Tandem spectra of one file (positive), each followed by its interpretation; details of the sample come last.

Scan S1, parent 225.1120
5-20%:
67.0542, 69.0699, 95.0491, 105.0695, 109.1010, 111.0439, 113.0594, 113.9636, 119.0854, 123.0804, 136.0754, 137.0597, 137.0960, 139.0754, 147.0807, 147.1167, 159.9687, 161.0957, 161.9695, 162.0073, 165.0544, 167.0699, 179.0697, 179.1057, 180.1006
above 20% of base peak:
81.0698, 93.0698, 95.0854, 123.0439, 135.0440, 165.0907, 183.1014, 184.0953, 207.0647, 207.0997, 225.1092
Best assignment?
Ion C12H17O4+, likely [M+H]+ of C12H16O4; structure open. Estimated probability 0.90. RT = 61 s.
Assigned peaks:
  225.1092 precursor
  183.1014 C10H15O3+ loss of C2H2O
  179.1057 C11H15O2+ loss of CH2O2
  179.0697 C10H11O3+ loss of C2H6O
  167.0699 C9H11O3+ loss of C3H6O
  165.0907 C10H13O2+ loss of C2H4O2
  165.0544 C9H9O3+ loss of C3H8O
  161.0957 C11H13O+ loss of CH2O2 + H2O
  147.1167 C11H15+ loss of CH2O4
  147.0807 C10H11O+ loss of C2H6O3
  139.0754 C8H11O2+ loss of C4H6O2
  137.0960 C9H13O+ loss of C3H4O3
  137.0597 C8H9O2+ loss of C4H8O2
  135.0440 C8H7O2+ loss of C4H10O2
  123.0804 C8H11O+
  123.0439 C7H7O2+
  119.0854 C9H11+
  113.0594 C6H9O2+
  111.0439 C6H7O2+
  109.1010 C8H13+
  105.0695 C8H9+
  95.0854 C7H11+
  95.0491 C6H7O+
  93.0698 C7H9+
  81.0698 C6H9+
  69.0699 C5H9+
  67.0542 C5H7+

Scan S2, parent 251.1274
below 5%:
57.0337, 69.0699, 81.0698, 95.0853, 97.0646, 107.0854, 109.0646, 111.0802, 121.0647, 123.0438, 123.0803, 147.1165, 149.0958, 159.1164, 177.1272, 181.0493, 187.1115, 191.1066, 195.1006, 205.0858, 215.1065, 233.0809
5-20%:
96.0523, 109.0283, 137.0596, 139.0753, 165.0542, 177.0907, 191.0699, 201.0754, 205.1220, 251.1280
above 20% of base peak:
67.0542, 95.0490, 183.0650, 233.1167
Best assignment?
Ion C14H19O4+, likely [M+H]+ of C14H18O4; structure open. Estimated probability 0.97. RT = 49 s.
Chance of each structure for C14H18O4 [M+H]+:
  CC=CC=CC(=O)CCC1(C)OC(O)=C(C)C1=O: 0.15
  CC=CC=CC(=O)C1CC(C)(O)C(O)=C(C)C1=O (in silico): 0.03
  something else: 0.82
Assigned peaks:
  251.1280 precursor
  233.1167 C14H17O3+ loss of H2O
  205.1220 C13H17O2+ loss of CH2O2
  205.0858 C12H13O3+ loss of C2H6O
  191.0699 C11H11O3+ loss of C3H8O
  187.1115 C13H15O+ loss of CH2O2 + H2O
  183.0650 C9H11O4+ loss of C5H8
  177.0907 C11H13O2+ loss of C3H6O2
  165.0542 C9H9O3+ loss of C5H10O
  139.0753 C8H11O2+
  137.0596 C8H9O2+
  109.0646 C7H9O+
  109.0283 C6H5O2+
  95.0490 C6H7O+
  67.0542 C5H7+

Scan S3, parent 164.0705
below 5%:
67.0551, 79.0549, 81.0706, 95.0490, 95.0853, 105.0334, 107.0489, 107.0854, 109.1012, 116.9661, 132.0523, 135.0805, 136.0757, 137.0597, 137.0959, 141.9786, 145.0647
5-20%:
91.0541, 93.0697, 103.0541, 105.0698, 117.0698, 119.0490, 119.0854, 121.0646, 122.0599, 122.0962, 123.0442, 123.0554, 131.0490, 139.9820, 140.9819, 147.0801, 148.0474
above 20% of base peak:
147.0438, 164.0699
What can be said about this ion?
Ion formula C9H10NO2+; adduct and structure open. Estimated probability 0.99. RT = 56 s.
Assigned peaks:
  164.0699 precursor
  147.0438 C9H7O2+ loss of NH3
  123.0442 C7H7O2+ loss of C2H3N
  122.0599 C7H8NO+ loss of C2H2O
  121.0646 C8H9O+ loss of HNCO
  119.0490 C8H7O+ loss of CH3NO
  105.0698 C8H9+ loss of CHNO2
  103.0541 C8H7+ loss of CH3NO2
  93.0697 C7H9+ loss of C2HNO2
  91.0541 C7H7+ loss of C2H3NO2
  79.0549 C6H7+ loss of C3H3NO2

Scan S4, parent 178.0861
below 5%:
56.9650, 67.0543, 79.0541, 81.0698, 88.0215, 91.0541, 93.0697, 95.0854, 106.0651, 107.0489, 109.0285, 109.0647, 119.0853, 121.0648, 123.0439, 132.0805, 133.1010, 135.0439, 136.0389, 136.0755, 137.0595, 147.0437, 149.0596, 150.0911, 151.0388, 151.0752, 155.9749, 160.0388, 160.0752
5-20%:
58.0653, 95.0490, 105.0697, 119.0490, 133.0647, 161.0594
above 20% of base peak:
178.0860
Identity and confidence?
Ion formula C10H12NO2+; adduct and structure open. Estimated probability 1.00. RT = 72 s.
Assigned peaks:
  178.0860 precursor
  161.0594 C10H9O2+ loss of NH3
  160.0752 C10H10NO+ loss of H2O
  151.0752 C9H11O2+ loss of HCN
  150.0911 C9H12NO+ loss of CO
  149.0596 C9H9O2+ loss of CH3N
  147.0437 C9H7O2+ loss of CH5N
  137.0595 C8H9O2+ loss of C2H3N
  136.0755 C8H10NO+ loss of C2H2O
  136.0389 C7H6NO2+ loss of C3H6
  135.0439 C8H7O2+ loss of C2H5N
  133.0647 C9H9O+ loss of CH3NO
  132.0805 C9H10N+ loss of CH2O2
  123.0439 C7H7O2+ loss of C3H5N
  121.0648 C8H9O+ loss of C2H3NO
  119.0853 C9H11+ loss of CHNO2
  119.0490 C8H7O+ loss of C2H5NO
  109.0647 C7H9O+ loss of C3H3NO
  109.0285 C6H5O2+ loss of C4H7N
  107.0489 C7H7O+ loss of C3H5NO
  106.0651 C7H8N+ loss of C3H4O2
  105.0697 C8H9+ loss of C2H3NO2
  95.0854 C7H11+ loss of C3HNO2
  95.0490 C6H7O+ loss of C4H5NO
  93.0697 C7H9+ loss of C3H3NO2
  91.0541 C7H7+ loss of C3H5NO2
  81.0698 C6H9+ loss of C4H3NO2
  79.0541 C6H7+ loss of C4H5NO2
  67.0543 C5H7+
  58.0653 C3H8N+

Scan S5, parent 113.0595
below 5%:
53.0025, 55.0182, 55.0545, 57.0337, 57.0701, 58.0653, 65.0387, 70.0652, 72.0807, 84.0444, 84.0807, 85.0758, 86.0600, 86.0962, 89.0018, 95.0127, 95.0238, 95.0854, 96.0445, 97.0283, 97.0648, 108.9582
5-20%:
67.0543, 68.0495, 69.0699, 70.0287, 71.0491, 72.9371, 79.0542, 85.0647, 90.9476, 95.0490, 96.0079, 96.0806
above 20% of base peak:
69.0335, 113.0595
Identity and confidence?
Ion formula C6H9O2+; adduct and structure open. Estimated probability 1.00. RT = 51 s.
Chance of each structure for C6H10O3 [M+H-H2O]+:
  (Hydroxyethyl)methacrylate, C=C(C)C(=O)OCCO: 0.14
  something else: 0.86
Assigned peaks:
  113.0595 precursor
  95.0490 C6H7O+ loss of H2O
  85.0647 C5H9O+ loss of CO
  71.0491 C4H7O+ loss of C2H2O
  69.0699 C5H9+ loss of CO2
  69.0335 C4H5O+ loss of C2H4O
  67.0543 C5H7+ loss of CH2O2
  57.0337 C3H5O+ loss of C3H4O

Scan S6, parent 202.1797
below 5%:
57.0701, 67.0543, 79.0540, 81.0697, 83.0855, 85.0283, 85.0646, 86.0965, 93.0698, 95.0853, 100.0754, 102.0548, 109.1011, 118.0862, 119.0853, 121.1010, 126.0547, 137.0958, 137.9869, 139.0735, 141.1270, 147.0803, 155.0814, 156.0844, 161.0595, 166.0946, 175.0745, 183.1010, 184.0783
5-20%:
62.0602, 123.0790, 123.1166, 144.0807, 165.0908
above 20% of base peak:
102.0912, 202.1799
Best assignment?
Ion formula C11H24NO2+; adduct and structure open. Estimated probability 0.98. RT = 39 s.
Chance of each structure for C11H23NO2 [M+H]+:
  4-Hydroxy-1-(2-hydroxyethyl)-2,2,6,6-tetramethylpiperidine, CC1(C)CC(O)CC(C)(C)N1CCO: 0.34
  something else: 0.66
Assigned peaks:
  202.1799 precursor
  141.1270 C9H17O+ loss of C2H7NO
  123.1166 C9H15+ loss of C2H9NO2
  121.1010 C9H13+ loss of C2H11NO2
  118.0862 C5H12NO2+ loss of C6H12
  109.1011 C8H13+ loss of C3H11NO2
  102.0912 C5H12NO+
  102.0548 C4H8NO2+
  100.0754 C5H10NO+
  95.0853 C7H11+
  93.0698 C7H9+
  86.0965 C5H12N+
  85.0646 C5H9O+
  85.0283 C4H5O2+
  83.0855 C6H11+
  81.0697 C6H9+
  79.0540 C6H7+
  67.0543 C5H7+
  62.0602 C2H8NO+
  57.0701 C4H9+

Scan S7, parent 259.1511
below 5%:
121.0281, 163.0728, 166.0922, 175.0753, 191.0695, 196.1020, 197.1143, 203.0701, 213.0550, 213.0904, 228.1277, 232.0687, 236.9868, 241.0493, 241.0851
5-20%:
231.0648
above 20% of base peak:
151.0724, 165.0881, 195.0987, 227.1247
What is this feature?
Ion C9H19N6O3+, likely [M+H]+ of C9H18N6O3; structure open. Estimated probability 0.97. RT = 74 s.
Chance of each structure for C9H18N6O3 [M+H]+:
  COCNc1nc(NCOC)nc(NCOC)n1: 0.45
  COCNc1nc(N)nc(N(COC)COC)n1: 0.24
  something else: 0.31
Assigned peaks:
  227.1247 C8H15N6O2+ loss of CH4O
  195.0987 C7H11N6O+ loss of C2H8O2
  165.0881 C6H9N6+ loss of C3H10O3

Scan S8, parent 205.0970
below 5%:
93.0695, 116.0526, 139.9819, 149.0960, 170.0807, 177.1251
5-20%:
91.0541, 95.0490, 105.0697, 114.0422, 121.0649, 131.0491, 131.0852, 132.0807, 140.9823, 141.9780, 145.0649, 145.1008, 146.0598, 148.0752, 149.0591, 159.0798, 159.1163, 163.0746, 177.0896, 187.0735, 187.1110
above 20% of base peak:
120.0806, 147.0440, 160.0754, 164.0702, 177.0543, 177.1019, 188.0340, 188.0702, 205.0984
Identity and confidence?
Ion formula C11H13N2O2+; adduct and structure open. Estimated probability 0.99. RT = 71 s.
Assigned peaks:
  205.0984 precursor
  188.0702 C11H10NO2+ loss of NH3
  177.1019 C10H13N2O+ loss of CO
  164.0702 C9H10NO2+ loss of C2H3N
  163.0746 C10H11O2+ loss of CH2N2
  160.0754 C10H10NO+ loss of CH3NO
  149.0960 C10H13O+ loss of CN2O
  149.0591 C9H9O2+ loss of C2H4N2
  148.0752 C9H10NO+ loss of C2H3NO
  147.0440 C9H7O2+ loss of C2H6N2
  146.0598 C9H8NO+ loss of C2H5NO
  145.0649 C10H9O+ loss of CH4N2O
  132.0807 C9H10N+ loss of C2H3NO2
  131.0852 C10H11+ loss of CH2N2O2
  131.0491 C9H7O+ loss of C2H6N2O
  121.0649 C8H9O+ loss of C3H4N2O
  120.0806 C8H10N+ loss of C3H3NO2
  105.0697 C8H9+
  95.0490 C6H7O+
  93.0695 C7H9+
  91.0541 C7H7+

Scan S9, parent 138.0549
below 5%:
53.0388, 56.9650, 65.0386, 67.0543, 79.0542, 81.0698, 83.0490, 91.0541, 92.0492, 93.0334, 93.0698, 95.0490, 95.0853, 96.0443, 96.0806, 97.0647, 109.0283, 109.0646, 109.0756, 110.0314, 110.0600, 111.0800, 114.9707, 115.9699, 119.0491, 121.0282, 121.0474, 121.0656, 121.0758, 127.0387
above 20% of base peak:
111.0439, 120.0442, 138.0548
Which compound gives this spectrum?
Ion formula C7H8NO2+; adduct and structure open. Estimated probability 1.00. RT = 60 s.
Assigned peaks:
  138.0548 precursor
  121.0282 C7H5O2+ loss of NH3
  120.0442 C7H6NO+ loss of H2O
  111.0439 C6H7O2+ loss of HCN
  110.0600 C6H8NO+ loss of CO
  109.0283 C6H5O2+ loss of CH3N
  96.0443 C5H6NO+ loss of C2H2O
  95.0490 C6H7O+ loss of HNCO
  93.0334 C6H5O+ loss of CH3NO
  65.0386 C5H5+ loss of C2H3NO2

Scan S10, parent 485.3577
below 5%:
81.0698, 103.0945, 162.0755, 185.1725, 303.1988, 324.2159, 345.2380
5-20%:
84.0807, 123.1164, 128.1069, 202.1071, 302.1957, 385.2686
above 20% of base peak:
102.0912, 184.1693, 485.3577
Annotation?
Ion C26H49N2O6+, likely [M+H]+ of C26H48N2O6; structure open. Estimated probability 0.98. RT = 52 s.
Chance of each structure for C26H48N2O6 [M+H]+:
  CC1(C)CC(OC(=O)CCC(=O)OC2CC(C)(C)N(CCO)C(C)(C)C2)CC(C)(C)N1CCO: 0.49
  CCON1C(C)(C)CC(OC(=O)CCC(=O)OC2CC(C)(C)N(OCC)C(C)(C)C2)CC1(C)C: 0.05
  something else: 0.46
Assigned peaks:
  485.3577 precursor
  385.2686 C20H37N2O5+
  302.1957 C15H28NO5+
  202.1071 C9H16NO4+
  184.1693 C11H22NO+
  128.1069 C7H14NO+
  123.1164 C9H15+
  102.0912 C5H12NO+
  84.0807 C5H10N+

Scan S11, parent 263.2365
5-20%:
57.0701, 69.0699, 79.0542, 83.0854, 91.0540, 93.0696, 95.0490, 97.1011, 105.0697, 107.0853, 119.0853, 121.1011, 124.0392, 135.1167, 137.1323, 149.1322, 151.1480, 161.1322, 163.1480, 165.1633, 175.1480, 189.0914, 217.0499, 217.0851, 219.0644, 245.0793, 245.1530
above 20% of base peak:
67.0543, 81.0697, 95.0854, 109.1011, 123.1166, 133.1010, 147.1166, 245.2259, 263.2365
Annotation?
Ion formula C18H31O+; adduct and structure open. Class: Fatty Acyls. Estimated probability 1.00. RT = 49 s.
Assigned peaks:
  263.2365 precursor
  245.2259 C18H29+ loss of H2O
  175.1480 C13H19+ loss of C5H12O
  165.1633 C12H21+ loss of C6H10O
  163.1480 C12H19+
  161.1322 C12H17+
  151.1480 C11H19+
  149.1322 C11H17+
  147.1166 C11H15+
  137.1323 C10H17+
  135.1167 C10H15+
  133.1010 C10H13+
  123.1166 C9H15+
  121.1011 C9H13+
  119.0853 C9H11+
  109.1011 C8H13+
  107.0853 C8H11+
  105.0697 C8H9+
  97.1011 C7H13+
  95.0854 C7H11+
  95.0490 C6H7O+
  93.0696 C7H9+
  91.0540 C7H7+
  83.0854 C6H11+
  81.0697 C6H9+
  79.0542 C6H7+
  69.0699 C5H9+
  67.0543 C5H7+
  57.0701 C4H9+

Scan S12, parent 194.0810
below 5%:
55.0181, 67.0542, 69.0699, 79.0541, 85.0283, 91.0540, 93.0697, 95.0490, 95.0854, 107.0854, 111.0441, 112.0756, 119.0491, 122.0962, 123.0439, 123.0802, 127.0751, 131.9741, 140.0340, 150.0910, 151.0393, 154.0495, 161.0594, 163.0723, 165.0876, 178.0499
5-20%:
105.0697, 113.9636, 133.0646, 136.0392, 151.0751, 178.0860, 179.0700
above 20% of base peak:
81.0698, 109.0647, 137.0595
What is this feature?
Ion formula C10H12NO3+; adduct and structure open. Estimated probability 0.96. RT = 63 s.
Assigned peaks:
  151.0751 C9H11O2+ loss of HNCO
  137.0595 C8H9O2+ loss of C2H3NO
  136.0392 C7H6NO2+ loss of C3H6O
  133.0646 C9H9O+ loss of CH3NO2
  123.0802 C8H11O+ loss of C2HNO2
  123.0439 C7H7O2+ loss of C3H5NO
  109.0647 C7H9O+ loss of C3H3NO2
  105.0697 C8H9+ loss of C2H3NO3
  95.0854 C7H11+ loss of C3HNO3
  81.0698 C6H9+
  79.0541 C6H7+

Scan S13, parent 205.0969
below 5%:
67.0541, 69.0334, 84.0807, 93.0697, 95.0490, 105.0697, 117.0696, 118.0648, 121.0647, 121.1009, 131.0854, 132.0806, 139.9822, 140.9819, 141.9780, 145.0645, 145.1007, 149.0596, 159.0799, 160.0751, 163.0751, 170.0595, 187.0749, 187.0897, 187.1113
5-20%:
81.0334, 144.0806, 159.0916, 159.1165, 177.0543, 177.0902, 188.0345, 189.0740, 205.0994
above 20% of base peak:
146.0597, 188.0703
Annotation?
Formula C11H12N2O2, ion [M+H]+. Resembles Tryptophan (NC(Cc1c[nH]c2ccccc12)C(=O)O) but not peak for peak; possibly an isomer. Alternative with the same formula: O=C(O)CNCc1c[nH]c2ccccc12. RT = 48 s.
Assigned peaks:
  188.0703 C11H10NO2+ loss of NH3
  170.0595 C11H8NO+ loss of H2O + NH3
  160.0751 C10H10NO+ loss of CH3NO
  159.0916 C10H11N2+ loss of CH2O2
  146.0597 C9H8NO+ loss of C2H5NO
  144.0806 C10H10N+ loss of CH3NO2
  132.0806 C9H10N+ loss of C2H3NO2
  118.0648 C8H8N+ loss of C3H5NO2

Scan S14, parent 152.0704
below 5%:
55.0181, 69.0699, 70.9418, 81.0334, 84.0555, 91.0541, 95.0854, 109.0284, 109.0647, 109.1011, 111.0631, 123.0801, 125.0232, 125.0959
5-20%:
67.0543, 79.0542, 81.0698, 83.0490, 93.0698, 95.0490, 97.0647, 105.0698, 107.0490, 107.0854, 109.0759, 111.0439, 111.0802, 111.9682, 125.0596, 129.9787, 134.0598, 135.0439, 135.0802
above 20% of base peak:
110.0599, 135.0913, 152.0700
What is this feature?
Ion formula C8H10NO2+; adduct and structure open. Estimated probability 1.00. RT = 72 s.
Assigned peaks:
  152.0700 precursor
  135.0439 C8H7O2+ loss of NH3
  134.0598 C8H8NO+ loss of H2O
  125.0596 C7H9O2+ loss of HCN
  111.0439 C6H7O2+ loss of C2H3N
  110.0599 C6H8NO+ loss of C2H2O
  107.0490 C7H7O+ loss of CH3NO
  97.0647 C6H9O+ loss of C2HNO
  95.0490 C6H7O+ loss of C2H3NO
  93.0698 C7H9+ loss of CHNO2
  83.0490 C5H7O+ loss of C3H3NO
  81.0698 C6H9+ loss of C2HNO2
  79.0542 C6H7+ loss of C2H3NO2
  67.0543 C5H7+ loss of C3H3NO2

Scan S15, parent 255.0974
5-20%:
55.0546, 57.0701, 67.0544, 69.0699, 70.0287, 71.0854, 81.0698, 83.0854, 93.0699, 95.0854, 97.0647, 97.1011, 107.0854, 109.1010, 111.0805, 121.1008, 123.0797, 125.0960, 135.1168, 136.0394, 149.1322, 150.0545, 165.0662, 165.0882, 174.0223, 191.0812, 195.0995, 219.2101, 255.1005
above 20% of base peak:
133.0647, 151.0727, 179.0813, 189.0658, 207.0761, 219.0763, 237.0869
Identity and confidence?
Ion formula probably C11H15N2O5+. Estimated probability 0.82. RT = 39 s.
Assigned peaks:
  237.0869 C11H13N2O4+ loss of H2O
  219.0763 C11H11N2O3+ loss of 2 H2O
  207.0761 C10H11N2O3+ loss of CH4O2
  191.0812 C10H11N2O2+ loss of CH2O2 + H2O
  189.0658 C10H9N2O2+ loss of CH6O3
  179.0813 C9H11N2O2+ loss of C2H4O3
  165.0662 C8H9N2O2+ loss of C3H6O3
  150.0545 C8H8NO2+
  136.0394 C7H6NO2+
  135.1168 C10H15+
  133.0647 C9H9O+
  125.0960 C8H13O+
  123.0797 C8H11O+
  121.1008 C9H13+
  111.0805 C7H11O+
  109.1010 C8H13+
  107.0854 C8H11+
  97.1011 C7H13+
  97.0647 C6H9O+
  95.0854 C7H11+
  93.0699 C7H9+
  83.0854 C6H11+
  81.0698 C6H9+
  71.0854 C5H11+
  70.0287 C3H4NO+
  69.0699 C5H9+
  67.0544 C5H7+
  57.0701 C4H9+
  55.0546 C4H7+

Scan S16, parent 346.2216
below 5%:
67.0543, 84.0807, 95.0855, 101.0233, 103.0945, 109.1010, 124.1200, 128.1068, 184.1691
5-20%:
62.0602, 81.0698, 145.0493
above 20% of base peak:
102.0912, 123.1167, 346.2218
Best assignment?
Ion formula C17H32NO6+; adduct and structure open. Estimated probability 0.99. RT = 64 s.
Assigned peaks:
  346.2218 precursor
  145.0493 C6H9O4+
  128.1068 C7H14NO+
  123.1167 C9H15+
  102.0912 C5H12NO+
  81.0698 C6H9+
  62.0602 C2H8NO+

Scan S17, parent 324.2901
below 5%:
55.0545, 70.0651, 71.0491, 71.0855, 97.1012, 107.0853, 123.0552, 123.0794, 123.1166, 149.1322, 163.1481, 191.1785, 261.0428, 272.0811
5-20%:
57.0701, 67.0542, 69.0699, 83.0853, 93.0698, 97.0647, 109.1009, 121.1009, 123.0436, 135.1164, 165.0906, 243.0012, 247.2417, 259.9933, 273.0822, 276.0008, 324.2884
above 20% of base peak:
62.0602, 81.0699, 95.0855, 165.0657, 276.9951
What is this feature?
Lipid: NAE 18:2 (C20H37NO2, [M+H]+). The chain is known only by its carbons and double bonds. RT = 52 s.
Assigned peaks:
  324.2884 precursor
  247.2417 C18H31+ loss of C2H7NO2
  165.0906 C10H13O2+
  135.1164 C10H15+
  123.1166 C9H15+
  123.0794 C8H11O+
  123.0436 C7H7O2+
  121.1009 C9H13+
  109.1009 C8H13+
  107.0853 C8H11+
  97.1012 C7H13+
  97.0647 C6H9O+
  95.0855 C7H11+
  93.0698 C7H9+
  83.0853 C6H11+
  81.0699 C6H9+
  71.0855 C5H11+
  69.0699 C5H9+
  67.0542 C5H7+
  62.0602 C2H8NO+
  57.0701 C4H9+

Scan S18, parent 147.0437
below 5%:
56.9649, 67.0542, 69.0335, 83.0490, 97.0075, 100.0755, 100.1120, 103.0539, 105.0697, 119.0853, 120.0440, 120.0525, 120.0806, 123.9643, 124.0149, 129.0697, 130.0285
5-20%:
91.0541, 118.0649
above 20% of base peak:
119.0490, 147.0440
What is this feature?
Ion formula C9H7O2+; adduct and structure open. Estimated probability 1.00. RT = 67 s.
Assigned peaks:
  147.0440 precursor
  119.0490 C8H7O+ loss of CO
  103.0539 C8H7+ loss of CO2
  91.0541 C7H7+ loss of C2O2

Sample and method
Instrument: Q Exactive
Run type: medium control
Extract: ethyl acetate
Method: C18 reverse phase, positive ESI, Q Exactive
Material: fungal culture extract
Time: 3 weeks
Project: Chemical and Genetic Fungal Diversity
Repository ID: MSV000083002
